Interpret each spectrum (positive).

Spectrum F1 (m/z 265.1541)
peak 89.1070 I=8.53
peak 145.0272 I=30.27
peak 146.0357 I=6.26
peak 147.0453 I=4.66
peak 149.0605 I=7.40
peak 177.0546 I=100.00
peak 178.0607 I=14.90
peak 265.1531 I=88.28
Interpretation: C14H20N2O3, [M+H]+: Feruloylputrescine or an isomer (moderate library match). COc1cc(C=CC(=O)NCCCCN)ccc1O. Observed at 80 s.
Peak formulas, by exact mass: 265.1531 C14H21N2O3+ precursor | 177.0546 C10H9O3+ (loss of C4H12N2) | 149.0605 C9H9O2+ (loss of C5H12N2O) | 145.0272 C9H5O2+ (loss of C5H16N2O) | 89.1070 C4H13N2+ (loss of C10H8O3)

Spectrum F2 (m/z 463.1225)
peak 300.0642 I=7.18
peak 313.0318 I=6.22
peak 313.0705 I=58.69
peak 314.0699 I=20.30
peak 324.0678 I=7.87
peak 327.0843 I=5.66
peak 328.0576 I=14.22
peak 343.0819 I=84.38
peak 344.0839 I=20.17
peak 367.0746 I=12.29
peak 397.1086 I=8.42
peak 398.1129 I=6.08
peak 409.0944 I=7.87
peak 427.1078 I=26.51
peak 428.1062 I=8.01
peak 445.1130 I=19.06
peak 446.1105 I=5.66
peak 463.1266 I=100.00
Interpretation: Ion formula C22H23O11+; adduct and structure open. Likely class: Flavonoids. Confidence 1.00. Observed at 149 s.
Peak formulas, by exact mass: 463.1266 C22H23O11+ precursor | 445.1130 C22H21O10+ (loss of H2O) | 397.1086 C18H21O10+ (loss of C4H2O) | 343.0819 C18H15O7+ (loss of C4H8O4) | 327.0843 C18H15O6+ (loss of C4H8O5) | 313.0705 C17H13O6+ (loss of C5H10O5) | 313.0318 C16H9O7+ (loss of C6H14O4)

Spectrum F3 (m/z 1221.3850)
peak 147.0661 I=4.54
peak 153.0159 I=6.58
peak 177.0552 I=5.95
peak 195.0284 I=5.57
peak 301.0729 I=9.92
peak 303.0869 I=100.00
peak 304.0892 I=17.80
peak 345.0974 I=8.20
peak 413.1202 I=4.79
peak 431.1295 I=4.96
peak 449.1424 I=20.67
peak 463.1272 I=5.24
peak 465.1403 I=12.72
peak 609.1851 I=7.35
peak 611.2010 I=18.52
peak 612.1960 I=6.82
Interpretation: Ion formula C56H69O30+; adduct and structure open. Confidence 1.00. Observed at 157 s.
Possible structures for C28H34O15 [2M+H]+ (probability): 0.30 Hesperidin, COc1ccc(C2CC(=O)c3c(O)cc(OC4OC(COC5OC(C)C(O)C(O)C5O)C(O)C(O)C4O)cc3O2)cc1O | 0.15 Neohesperidin, COc1ccc(C2CC(=O)c3c(O)cc(OC4OC(CO)C(O)C(O)C4OC4OC(C)C(O)C(O)C4O)cc3O2)cc1O | 0.04 Clematin, COc1cc(C2CC(=O)c3c(O)cc(OC4OC(COC5OC(C)C(O)C(O)C5O)C(O)C(O)C4O)cc3O2)ccc1O | 0.51 something else
Peak formulas, by exact mass: 449.1424 C22H25O10+ | 413.1202 C22H21O8+ | 345.0974 C18H17O7+ | 303.0869 C16H15O6+ | 301.0729 C9H17O11+ | 195.0284 C9H7O5+ | 177.0552 C10H9O3+ | 147.0661 C6H11O4+

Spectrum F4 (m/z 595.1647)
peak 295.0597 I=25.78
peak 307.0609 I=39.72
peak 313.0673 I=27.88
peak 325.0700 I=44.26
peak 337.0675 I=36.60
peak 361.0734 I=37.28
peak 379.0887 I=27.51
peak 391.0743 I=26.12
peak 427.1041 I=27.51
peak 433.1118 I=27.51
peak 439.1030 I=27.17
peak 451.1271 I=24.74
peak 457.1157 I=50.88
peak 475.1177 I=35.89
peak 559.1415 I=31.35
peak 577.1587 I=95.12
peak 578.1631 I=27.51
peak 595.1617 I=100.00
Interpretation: Ion formula C27H31O15+; adduct and structure open. Confidence 1.00. Observed at 106 s.
Peak formulas, by exact mass: 595.1617 C27H31O15+ precursor | 577.1587 C27H29O14+ (loss of H2O) | 559.1415 C27H27O13+ (loss of 2 H2O) | 475.1177 C23H23O11+ (loss of C4H8O4) | 439.1030 C16H23O14+ (loss of C11H8O) | 433.1118 C21H21O10+ (loss of C6H10O5) | 379.0887 C14H19O12+ | 361.0734 C14H17O11+ | 337.0675 C19H13O6+ | 325.0700 C18H13O6+ | 313.0673 C17H13O6+ | 307.0609 C18H11O5+ | 295.0597 C17H11O5+

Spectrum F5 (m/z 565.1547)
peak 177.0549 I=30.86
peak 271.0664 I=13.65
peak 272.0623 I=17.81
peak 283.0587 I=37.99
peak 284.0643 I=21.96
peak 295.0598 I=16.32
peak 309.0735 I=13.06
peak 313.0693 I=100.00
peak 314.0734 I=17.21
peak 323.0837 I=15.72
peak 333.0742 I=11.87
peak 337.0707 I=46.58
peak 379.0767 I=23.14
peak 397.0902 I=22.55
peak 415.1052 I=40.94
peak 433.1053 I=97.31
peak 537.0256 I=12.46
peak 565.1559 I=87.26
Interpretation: Ion formula C26H29O14+; adduct and structure open. Likely class: Flavonoids. Confidence 1.00. Observed at 106 s.
Peak formulas, by exact mass: 565.1559 C26H29O14+ precursor | 415.1052 C14H23O14+ (loss of C12H6) | 397.0902 C21H17O8+ (loss of C5H12O6) | 337.0707 C19H13O6+ | 323.0837 C8H19O13+ | 313.0693 C17H13O6+ | 309.0735 C18H13O5+ | 295.0598 C17H11O5+ | 283.0587 C16H11O5+ | 271.0664 C8H15O10+ | 177.0549 C10H9O3+

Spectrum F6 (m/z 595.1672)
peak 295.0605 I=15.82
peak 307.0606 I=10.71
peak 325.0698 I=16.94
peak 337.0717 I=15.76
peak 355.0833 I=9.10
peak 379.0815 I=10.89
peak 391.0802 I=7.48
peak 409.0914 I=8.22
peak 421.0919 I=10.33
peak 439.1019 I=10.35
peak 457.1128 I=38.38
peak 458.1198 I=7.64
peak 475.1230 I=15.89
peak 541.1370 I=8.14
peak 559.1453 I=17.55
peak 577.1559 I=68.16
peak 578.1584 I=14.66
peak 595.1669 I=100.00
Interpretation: [M+H]+ of Vicenin 2 (C27H30O15); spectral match. O=c1cc(-c2ccc(O)cc2)oc2c(C3OC(CO)C(O)C(O)C3O)c(O)c(C3OC(CO)C(O)C(O)C3O)c(O)c12. Class: Flavonoids. Observed at 109 s.
Peak formulas, by exact mass: 595.1669 C27H31O15+ precursor | 577.1559 C27H29O14+ (loss of H2O) | 559.1453 C27H27O13+ (loss of 2 H2O) | 541.1370 C27H25O12+ (loss of 3 H2O) | 475.1230 C23H23O11+ (loss of C4H8O4) | 337.0717 C19H13O6+ | 325.0698 C18H13O6+ | 307.0606 C18H11O5+ | 295.0605 C17H11O5+

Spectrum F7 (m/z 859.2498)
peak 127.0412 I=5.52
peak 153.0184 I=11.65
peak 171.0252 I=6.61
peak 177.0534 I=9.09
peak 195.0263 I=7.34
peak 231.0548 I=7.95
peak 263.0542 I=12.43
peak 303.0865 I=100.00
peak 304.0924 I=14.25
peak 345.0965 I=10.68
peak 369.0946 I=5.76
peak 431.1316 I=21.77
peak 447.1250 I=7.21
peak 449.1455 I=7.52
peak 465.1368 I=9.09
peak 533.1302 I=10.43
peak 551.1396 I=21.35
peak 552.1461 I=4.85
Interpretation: Likely formula C37H46O23 ([M+H]+, ion C37H47O23+). Likely class: Flavonoids. Confidence 0.90. Observed at 147 s.
Peak formulas, by exact mass: 465.1368 C22H25O11+ | 431.1316 C22H23O9+ | 369.0946 C20H17O7+ | 345.0965 C18H17O7+ | 303.0865 C16H15O6+ | 263.0542 C13H11O6+ | 195.0263 C9H7O5+ | 177.0534 C10H9O3+ | 153.0184 C7H5O4+

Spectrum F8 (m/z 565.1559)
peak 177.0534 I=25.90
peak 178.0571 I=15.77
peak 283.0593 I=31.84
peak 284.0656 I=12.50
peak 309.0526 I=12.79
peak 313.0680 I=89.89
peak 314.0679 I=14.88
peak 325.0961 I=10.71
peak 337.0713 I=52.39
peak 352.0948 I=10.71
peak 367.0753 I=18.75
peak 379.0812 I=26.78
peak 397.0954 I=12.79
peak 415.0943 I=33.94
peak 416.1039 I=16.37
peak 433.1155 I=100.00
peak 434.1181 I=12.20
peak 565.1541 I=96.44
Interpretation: Ion formula C26H29O14+; adduct and structure open. Confidence 1.00. Observed at 127 s.
Possible structures for C26H28O14 [M+H]+ (probability): 0.14 O=c1cc(-c2ccc(O)cc2)oc2c(C3OC(CO)C(O)C(O)C3OC3OC(CO)C(O)C3O)c(O)cc(O)c12 | 0.04 Ficuflavoside, O=c1cc(-c2ccc(O)cc2)oc2c(C3OC(CO)C(O)C(O)C3OC3OCC(O)(CO)C3O)c(O)cc(O)c12 | 0.04 Isovitexin 2''-O-arabinoside, O=c1cc(-c2ccc(O)cc2)oc2cc(O)c(C3OC(CO)C(O)C(O)C3OC3OCC(O)C(O)C3O)c(O)c12 | 0.78 something else
Peak formulas, by exact mass: 565.1541 C26H29O14+ precursor | 433.1155 C21H21O10+ (loss of C5H8O4) | 397.0954 C14H21O13+ (loss of C12H8O) | 337.0713 C19H13O6+ | 313.0680 C17H13O6+ | 283.0593 C16H11O5+ | 177.0534 C10H9O3+

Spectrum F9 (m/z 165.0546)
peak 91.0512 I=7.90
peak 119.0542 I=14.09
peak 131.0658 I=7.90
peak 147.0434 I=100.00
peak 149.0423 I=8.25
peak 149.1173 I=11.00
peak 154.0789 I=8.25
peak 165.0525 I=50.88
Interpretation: Ion formula C9H9O3+; adduct and structure open. Confidence 1.00. Observed at 93 s.
Peak formulas, by exact mass: 165.0525 C9H9O3+ precursor | 147.0434 C9H7O2+ (loss of H2O)

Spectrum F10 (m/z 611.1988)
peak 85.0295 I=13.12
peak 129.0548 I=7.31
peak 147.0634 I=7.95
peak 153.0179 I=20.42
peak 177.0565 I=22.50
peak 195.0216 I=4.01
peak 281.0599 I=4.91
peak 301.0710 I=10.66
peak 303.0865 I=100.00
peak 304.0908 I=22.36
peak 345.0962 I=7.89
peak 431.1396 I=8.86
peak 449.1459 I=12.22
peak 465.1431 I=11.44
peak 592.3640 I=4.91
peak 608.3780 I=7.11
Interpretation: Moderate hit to Neohesperidin, COc1ccc(C2CC(=O)c3c(O)cc(OC4OC(CO)C(O)C(O)C4OC4OC(C)C(O)C(O)C4O)cc3O2)cc1O; C28H34O15 as [M+H]+. The formula is firmer than the structure. The spectrum does not separate it from 7-[(2-O-alpha-L-Rhamnopyranosyl-beta-D-glucopyranosyl)oxy]-4',5-dihydroxy-3'-methoxyflavanone (COc1cc(C2CC(=O)c3c(O)cc(OC4OC(CO)C(O)C(O)C4OC4OC(C)C(O)C(O)C4O)cc3O2)ccc1O). Observed at 153 s.
Peak formulas, by exact mass: 431.1396 C15H27O14+ (loss of C13H8O) | 345.0962 C18H17O7+ | 303.0865 C16H15O6+ | 301.0710 C16H13O6+ | 153.0179 C7H5O4+ | 129.0548 C6H9O3+ | 85.0295 C4H5O2+

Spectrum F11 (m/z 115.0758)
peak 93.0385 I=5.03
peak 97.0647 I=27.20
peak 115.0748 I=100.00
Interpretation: Likely formula C6H10O2 ([M+H]+, ion C6H11O2+). Confidence 0.90. Observed at 92 s.
Peak formulas, by exact mass: 115.0748 C6H11O2+ precursor | 97.0647 C6H9O+ (loss of H2O)

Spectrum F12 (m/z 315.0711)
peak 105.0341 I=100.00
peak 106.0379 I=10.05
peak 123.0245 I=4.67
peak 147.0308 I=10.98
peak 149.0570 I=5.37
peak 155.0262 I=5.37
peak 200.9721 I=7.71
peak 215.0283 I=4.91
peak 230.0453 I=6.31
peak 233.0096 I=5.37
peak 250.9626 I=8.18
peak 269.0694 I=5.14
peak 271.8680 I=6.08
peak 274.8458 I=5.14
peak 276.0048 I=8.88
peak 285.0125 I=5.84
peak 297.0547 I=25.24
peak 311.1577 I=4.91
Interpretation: Ion formula C13H15O9+; adduct and structure open. Another ion of the same compound would help confirm this. Confidence 0.95. Observed at 65 s.
Peak formulas, by exact mass: 105.0341 C7H5O+

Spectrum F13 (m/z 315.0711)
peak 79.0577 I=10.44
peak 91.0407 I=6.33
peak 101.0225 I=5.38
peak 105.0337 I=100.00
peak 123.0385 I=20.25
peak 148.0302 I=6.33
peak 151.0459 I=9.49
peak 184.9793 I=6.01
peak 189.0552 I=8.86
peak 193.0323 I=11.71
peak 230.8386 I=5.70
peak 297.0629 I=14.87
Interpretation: Ion formula C13H15O9+; adduct and structure open. Another ion of the same compound would help confirm this. Confidence 0.96. Observed at 65 s.
Peak formulas, by exact mass: 193.0323 C6H9O7+ (loss of C7H6O2) | 189.0552 C11H9O3+ (loss of C2H6O6) | 105.0337 C7H5O+ | 101.0225 C4H5O3+

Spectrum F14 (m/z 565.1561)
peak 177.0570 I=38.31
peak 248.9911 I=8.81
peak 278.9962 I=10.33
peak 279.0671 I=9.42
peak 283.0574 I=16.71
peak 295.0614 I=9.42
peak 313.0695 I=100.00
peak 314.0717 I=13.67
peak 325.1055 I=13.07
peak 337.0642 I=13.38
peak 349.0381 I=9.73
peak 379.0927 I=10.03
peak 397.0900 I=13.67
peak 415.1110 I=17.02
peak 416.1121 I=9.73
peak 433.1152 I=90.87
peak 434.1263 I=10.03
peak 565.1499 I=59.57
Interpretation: Ion formula C26H29O14+; adduct and structure open. Confidence 0.99. Observed at 107 s.
Peak formulas, by exact mass: 565.1499 C26H29O14+ precursor | 433.1152 C21H21O10+ (loss of C5H8O4) | 397.0900 C21H17O8+ (loss of C5H12O6) | 349.0381 C12H13O12+ | 325.1055 C19H17O5+ | 313.0695 C17H13O6+ | 295.0614 C17H11O5+ | 283.0574 C16H11O5+ | 278.9962 C8H7O11+

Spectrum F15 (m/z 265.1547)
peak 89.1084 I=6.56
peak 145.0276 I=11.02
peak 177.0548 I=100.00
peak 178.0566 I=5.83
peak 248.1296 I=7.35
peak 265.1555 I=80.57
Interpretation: Putatively Feruloylputrescine (C14H20N2O3, [M+H]+): COc1cc(C=CC(=O)NCCCCN)ccc1O. Observed at 82 s.
Peak formulas, by exact mass: 265.1555 C14H21N2O3+ precursor | 177.0548 C10H9O3+ feruloyl acylium | 145.0276 C9H5O2+ (loss of C5H16N2O) | 89.1084 C4H13N2+ (loss of C10H8O3)

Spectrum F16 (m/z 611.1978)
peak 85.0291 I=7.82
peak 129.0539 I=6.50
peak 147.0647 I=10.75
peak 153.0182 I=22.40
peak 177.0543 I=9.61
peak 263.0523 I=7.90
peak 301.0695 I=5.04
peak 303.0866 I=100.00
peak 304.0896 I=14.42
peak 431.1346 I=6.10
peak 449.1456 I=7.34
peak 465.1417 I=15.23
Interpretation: Level 2: Hesperidin | C28H34O15 | [M+H]+ | C1(O)C(COC2OC(C)C(O)C(O)C2O)OC(Oc2cc(O)c3c(c2)OC(c2ccc(OC)c(O)c2)CC3=O)C(O)C1O The isomer 7-[(2-O-alpha-L-Rhamnopyranosyl-beta-D-glucopyranosyl)oxy]-4',5-dihydroxy-3'-methoxyflavanone (COc1cc(C2CC(=O)c3c(O)cc(OC4OC(CO)C(O)C(O)C4OC4OC(C)C(O)C(O)C4O)cc3O2)ccc1O) fits about as well. Observed at 154 s.
Peak formulas, by exact mass: 465.1417 C22H25O11+ (loss of C6H10O4) | 431.1346 C22H23O9+ (loss of C6H12O6) | 303.0866 C16H15O6+ | 301.0695 C16H13O6+ | 263.0523 C13H11O6+ | 177.0543 C10H9O3+ | 153.0182 C7H5O4+ | 129.0539 C6H9O3+ | 85.0291 C4H5O2+

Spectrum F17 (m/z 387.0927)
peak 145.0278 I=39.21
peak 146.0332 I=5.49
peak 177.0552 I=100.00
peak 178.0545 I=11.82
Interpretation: Likely formula C16H18O11 ([M+H]+, ion C16H19O11+). Confidence 0.95. Observed at 88 s.
Possible structures for C16H18O11 [M+H]+ (probability): 0.30 O-Feruloylgalactaric acid, COc1cc(C=CC(=O)OC(C(=O)O)C(O)C(O)C(O)C(=O)O)ccc1O | 0.70 something else
Peak formulas, by exact mass: 177.0552 C10H9O3+ | 145.0278 C9H5O2+

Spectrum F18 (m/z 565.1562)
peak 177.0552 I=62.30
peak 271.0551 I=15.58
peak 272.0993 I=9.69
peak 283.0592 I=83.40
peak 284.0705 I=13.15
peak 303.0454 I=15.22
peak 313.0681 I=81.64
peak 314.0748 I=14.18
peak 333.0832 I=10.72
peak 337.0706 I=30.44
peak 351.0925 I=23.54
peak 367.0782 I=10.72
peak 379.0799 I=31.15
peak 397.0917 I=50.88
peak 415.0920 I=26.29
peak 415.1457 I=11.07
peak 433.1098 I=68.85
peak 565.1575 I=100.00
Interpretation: Likely formula C26H28O14 ([M+H]+, ion C26H29O14+). Confidence 0.99. Observed at 124 s.
Peak formulas, by exact mass: 565.1575 C26H29O14+ precursor | 433.1098 C21H21O10+ (loss of C5H8O4) | 397.0917 C21H17O8+ (loss of C5H12O6) | 367.0782 C20H15O7+ (loss of C6H14O7) | 351.0925 C13H19O11+ | 337.0706 C19H13O6+ | 333.0832 C13H17O10+ | 313.0681 C17H13O6+ | 283.0592 C16H11O5+ | 177.0552 C10H9O3+

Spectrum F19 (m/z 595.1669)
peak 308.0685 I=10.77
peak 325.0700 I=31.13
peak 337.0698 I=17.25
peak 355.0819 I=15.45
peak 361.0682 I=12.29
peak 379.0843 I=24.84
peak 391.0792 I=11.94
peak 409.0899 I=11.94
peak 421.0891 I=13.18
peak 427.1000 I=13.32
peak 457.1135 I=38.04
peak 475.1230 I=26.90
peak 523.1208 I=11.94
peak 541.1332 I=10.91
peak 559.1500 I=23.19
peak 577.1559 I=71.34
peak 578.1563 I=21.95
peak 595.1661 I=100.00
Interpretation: Level 3: C27H30O15 | [M+H]+ | Vicenin 2 or isomer | O=c1cc(-c2ccc(O)cc2)oc2c(C3OC(CO)C(O)C(O)C3O)c(O)c(C3OC(CO)C(O)C(O)C3O)c(O)c12. Observed at 108 s.
Peak formulas, by exact mass: 595.1661 C27H31O15+ precursor | 577.1559 C27H29O14+ (loss of H2O) | 541.1332 C27H25O12+ (loss of 3 H2O) | 523.1208 C27H23O11+ (loss of H8O4) | 475.1230 C23H23O11+ (loss of C4H8O4) | 427.1000 C22H19O9+ (loss of C5H12O6) | 379.0843 C14H19O12+ | 355.0819 C19H15O7+ | 337.0698 C19H13O6+ | 325.0700 C18H13O6+

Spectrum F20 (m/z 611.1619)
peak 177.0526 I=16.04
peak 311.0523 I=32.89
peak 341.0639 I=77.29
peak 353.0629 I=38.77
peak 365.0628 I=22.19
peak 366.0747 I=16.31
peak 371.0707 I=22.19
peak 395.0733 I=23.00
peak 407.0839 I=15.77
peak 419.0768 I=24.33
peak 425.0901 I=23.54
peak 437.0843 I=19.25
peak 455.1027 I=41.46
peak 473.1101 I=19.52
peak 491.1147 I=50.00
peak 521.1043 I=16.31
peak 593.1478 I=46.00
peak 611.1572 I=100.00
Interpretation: Ion formula C27H31O16+; adduct and structure open. Confidence 0.99. Observed at 101 s.
Peak formulas, by exact mass: 611.1572 C27H31O16+ precursor | 593.1478 C27H29O15+ (loss of H2O) | 521.1043 C27H21O11+ (loss of H10O5) | 491.1147 C23H23O12+ (loss of C4H8O4) | 455.1027 C16H23O15+ (loss of C11H8O) | 425.0901 C15H21O14+ (loss of C12H10O2) | 419.0768 C16H19O13+ (loss of C11H12O3) | 407.0839 C15H19O13+ | 353.0629 C19H13O7+ | 341.0639 C18H13O7+ | 311.0523 C17H11O6+ | 177.0526 C10H9O3+

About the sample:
Species: Citrus sinensis
Instrument: maXis 4G
Run details: material: leaf; extract: ethanol (100%)
Title: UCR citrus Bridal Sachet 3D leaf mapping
